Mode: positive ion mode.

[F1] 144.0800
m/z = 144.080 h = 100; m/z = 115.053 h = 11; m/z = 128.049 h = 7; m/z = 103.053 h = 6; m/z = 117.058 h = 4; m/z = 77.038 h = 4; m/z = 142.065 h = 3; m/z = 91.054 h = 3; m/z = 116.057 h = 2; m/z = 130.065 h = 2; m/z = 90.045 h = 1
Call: Composition C10H10N+; not identified further. Likely class: Indoles and derivatives. (p = 1.00). Retention time: 9.3 min.
Peak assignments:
77.038 = C6H5+
91.054 = C7H7+
103.053 = C8H7+
115.053 = C9H7+
117.058 = C8H7N+•
128.049 = C9H6N+
130.065 = C9H8N+
144.080 = C10H10N+ precursor

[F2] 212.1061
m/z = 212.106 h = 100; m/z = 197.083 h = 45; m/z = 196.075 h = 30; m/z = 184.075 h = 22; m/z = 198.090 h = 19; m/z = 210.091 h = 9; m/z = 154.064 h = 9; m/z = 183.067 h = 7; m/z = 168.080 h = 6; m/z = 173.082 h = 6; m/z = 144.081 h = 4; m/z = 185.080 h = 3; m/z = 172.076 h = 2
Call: Formula only (level 4): ion C14H14NO+; adduct uncertain. Retention time: 9.4 min.
Peak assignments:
154.064 = C11H8N+
168.080 = C12H10N+
172.076 = C11H10NO+
173.082 = C11H11NO+•
183.067 = C12H9NO+•
184.075 = C12H10NO+
196.075 = C13H10NO+
197.083 = C13H11NO+•
198.090 = C13H12NO+
212.106 = C14H14NO+ precursor

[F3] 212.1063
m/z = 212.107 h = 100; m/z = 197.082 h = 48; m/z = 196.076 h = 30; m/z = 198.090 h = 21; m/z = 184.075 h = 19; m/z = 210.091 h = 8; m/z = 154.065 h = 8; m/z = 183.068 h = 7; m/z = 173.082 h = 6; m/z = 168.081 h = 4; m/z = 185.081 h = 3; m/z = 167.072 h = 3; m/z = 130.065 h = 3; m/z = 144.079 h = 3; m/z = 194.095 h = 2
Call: The ion is best explained as C14H14NO+. Retention time: 9.4 min.
Peak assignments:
130.065 = C9H8N+
154.065 = C11H8N+
168.081 = C12H10N+
173.082 = C11H11NO+•
183.068 = C12H9NO+•
184.075 = C12H10NO+
194.095 = C14H12N+
196.076 = C13H10NO+
197.082 = C13H11NO+•
198.090 = C13H12NO+
212.107 = C14H14NO+ precursor

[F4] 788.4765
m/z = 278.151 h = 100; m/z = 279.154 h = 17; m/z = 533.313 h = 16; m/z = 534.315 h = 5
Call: Unknown. Retention time: 9.4 min.

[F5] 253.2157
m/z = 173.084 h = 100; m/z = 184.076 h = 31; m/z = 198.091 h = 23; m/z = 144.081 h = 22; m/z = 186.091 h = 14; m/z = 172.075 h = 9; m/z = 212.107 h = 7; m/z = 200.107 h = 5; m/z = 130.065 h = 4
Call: Unknown. Retention time: 9.5 min.

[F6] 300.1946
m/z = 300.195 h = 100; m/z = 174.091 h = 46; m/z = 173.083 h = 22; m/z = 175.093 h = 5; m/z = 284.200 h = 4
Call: C19H26NO2+; most likely C19H25NO2 as [M+H]+. No structure assigned. Likely class: Quinolines and derivatives. (p = 0.97). Retention time: 9.6 min.
Candidates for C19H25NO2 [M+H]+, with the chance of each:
1-methyl-2-(2-oxononyl)quinolin-4-one, CCCCCCCC(=O)Cc1cc(=O)c2ccccc2n1C 0.17
1-methyl-2-(8-oxononyl)quinolin-4-one, CC(=O)CCCCCCCc1cc(=O)c2ccccc2n1C 0.15
1-hydroxy-3-methyl-2-[(E)-non-2-enyl]quinolin-4-one, CCCCCCC=CCc1c(C)c(=O)c2ccccc2n1O 0.10
CCCCCCC1OC1Cc1[nH]c2ccccc2c(=O)c1C (in silico) 0.03
not listed 0.55
Peak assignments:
173.083 = C11H11NO+•
174.091 = C11H12NO+
300.195 = C19H26NO2+ precursor

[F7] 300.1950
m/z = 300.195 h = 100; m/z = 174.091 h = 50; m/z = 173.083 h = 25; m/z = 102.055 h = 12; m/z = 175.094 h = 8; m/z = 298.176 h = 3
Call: C19H26NO2+; most likely C19H25NO2 as [M+H]+. No structure assigned. Likely class: Quinolines and derivatives. (p = 0.96). Retention time: 9.6 min.
Candidates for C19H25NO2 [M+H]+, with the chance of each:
1-methyl-2-(2-oxononyl)quinolin-4-one, CCCCCCCC(=O)Cc1cc(=O)c2ccccc2n1C 0.16
1-methyl-2-(8-oxononyl)quinolin-4-one, CC(=O)CCCCCCCc1cc(=O)c2ccccc2n1C 0.15
1-hydroxy-3-methyl-2-[(E)-non-2-enyl]quinolin-4-one, CCCCCCC=CCc1c(C)c(=O)c2ccccc2n1O 0.10
CCCCCCC1OC1Cc1[nH]c2ccccc2c(=O)c1C (in silico) 0.03
not listed 0.56
Peak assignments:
102.055 = C4H8NO2+
173.083 = C11H11NO+•
174.091 = C11H12NO+
300.195 = C19H26NO2+ precursor

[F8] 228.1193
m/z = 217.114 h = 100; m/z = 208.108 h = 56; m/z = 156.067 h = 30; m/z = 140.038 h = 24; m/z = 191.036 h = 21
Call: Not annotated. Retention time: 9.6 min.

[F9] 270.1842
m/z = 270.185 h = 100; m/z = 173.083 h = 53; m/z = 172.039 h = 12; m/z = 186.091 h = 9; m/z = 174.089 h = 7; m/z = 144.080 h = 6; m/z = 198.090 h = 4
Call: C18H24NO+; most likely C18H23NO as [M+H]+. No structure assigned. Likely class: Quinolines and derivatives. (p = 0.95). Retention time: 9.6 min.
Candidates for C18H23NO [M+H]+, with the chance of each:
3-methyl-2-[(E)-oct-2-enyl]-1H-quinolin-4-one, CCCCCC=CCc1[nH]c2ccccc2c(=O)c1C 0.50
2-methyl-3-[(E)-oct-1-enyl]-1H-quinolin-4-one, CCCCCCC=Cc1c(C)[nH]c2ccccc2c1=O 0.09
2-(2-methylbutan-2-yl)-2,3,4,10-tetrahydro-1H-acridin-9-one, CCC(C)(C)C1CCc2[nH]c3ccccc3c(=O)c2C1 0.03
not listed 0.38
Peak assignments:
144.080 = C10H10N+
173.083 = C11H11NO+•
186.091 = C12H12NO+
198.090 = C13H12NO+
270.185 = C18H24NO+ precursor

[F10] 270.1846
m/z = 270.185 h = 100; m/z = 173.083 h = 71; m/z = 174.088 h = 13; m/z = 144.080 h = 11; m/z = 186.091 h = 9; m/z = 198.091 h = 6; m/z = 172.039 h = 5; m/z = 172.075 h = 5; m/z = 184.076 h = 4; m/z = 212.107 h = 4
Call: C18H24NO+; most likely C18H23NO as [M+H]+. No structure assigned. Likely class: Quinolines and derivatives. (p = 0.96). Retention time: 9.6 min.
Candidates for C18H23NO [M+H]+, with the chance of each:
3-methyl-2-[(E)-oct-2-enyl]-1H-quinolin-4-one, CCCCCC=CCc1[nH]c2ccccc2c(=O)c1C 0.50
2-methyl-3-[(E)-oct-1-enyl]-1H-quinolin-4-one, CCCCCCC=Cc1c(C)[nH]c2ccccc2c1=O 0.09
2-(2-methylbutan-2-yl)-2,3,4,10-tetrahydro-1H-acridin-9-one, CCC(C)(C)C1CCc2[nH]c3ccccc3c(=O)c2C1 0.03
not listed 0.38
Peak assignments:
144.080 = C10H10N+
172.075 = C11H10NO+
173.083 = C11H11NO+•
184.076 = C12H10NO+
186.091 = C12H12NO+
198.091 = C13H12NO+
212.107 = C14H14NO+
270.185 = C18H24NO+ precursor

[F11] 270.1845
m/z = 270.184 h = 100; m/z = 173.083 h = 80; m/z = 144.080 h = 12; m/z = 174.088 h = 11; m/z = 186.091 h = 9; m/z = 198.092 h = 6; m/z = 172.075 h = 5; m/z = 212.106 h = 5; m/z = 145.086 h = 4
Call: C18H24NO+; most likely C18H23NO as [M+H]+. No structure assigned. Likely class: Quinolines and derivatives. (p = 0.96). Retention time: 9.7 min.
Candidates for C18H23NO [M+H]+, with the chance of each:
3-methyl-2-[(E)-oct-2-enyl]-1H-quinolin-4-one, CCCCCC=CCc1[nH]c2ccccc2c(=O)c1C 0.50
2-methyl-3-[(E)-oct-1-enyl]-1H-quinolin-4-one, CCCCCCC=Cc1c(C)[nH]c2ccccc2c1=O 0.09
2-(2-methylbutan-2-yl)-2,3,4,10-tetrahydro-1H-acridin-9-one, CCC(C)(C)C1CCc2[nH]c3ccccc3c(=O)c2C1 0.03
not listed 0.38
Peak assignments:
144.080 = C10H10N+
172.075 = C11H10NO+
173.083 = C11H11NO+•
186.091 = C12H12NO+
198.092 = C13H12NO+
212.106 = C14H14NO+
270.184 = C18H24NO+ precursor

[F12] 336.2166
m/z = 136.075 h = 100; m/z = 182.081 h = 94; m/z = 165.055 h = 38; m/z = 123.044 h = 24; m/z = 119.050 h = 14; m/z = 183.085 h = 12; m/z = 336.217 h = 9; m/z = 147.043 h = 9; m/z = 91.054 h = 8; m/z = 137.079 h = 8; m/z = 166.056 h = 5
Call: [M+H]+, C19H29NO4, CCCCCCCCCC(=O)NC(Cc1ccc(O)cc1)C(=O)O, C10:0 N-Acyl Tyrosine [level 2]. Belongs to Organic acids and derivatives / Carboxylic acids and derivatives. Retention time: 9.7 min.
Peak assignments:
91.054 = C7H7+ benzyl/tropylium
119.050 = C8H7O+
123.044 = C7H7O2+
136.075 = C8H10NO+ tyrosine immonium
147.043 = C9H7O2+
165.055 = C9H9O3+ (piece *C(Cc1ccc(O)cc1)C(=O)O)
182.081 = C9H12NO3+ (piece *NC(Cc1ccc(O)cc1)C(=O)O)
336.217 = C19H30NO4+ precursor

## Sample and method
Species: Burkholderia
MS platform: impact
Preparation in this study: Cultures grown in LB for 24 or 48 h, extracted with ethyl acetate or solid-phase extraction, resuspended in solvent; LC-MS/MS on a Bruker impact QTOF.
Extract: ethyl acetate
Time: 48 h
Medium: LB
Dataset: Burkholderia trimethoprim LB
Repository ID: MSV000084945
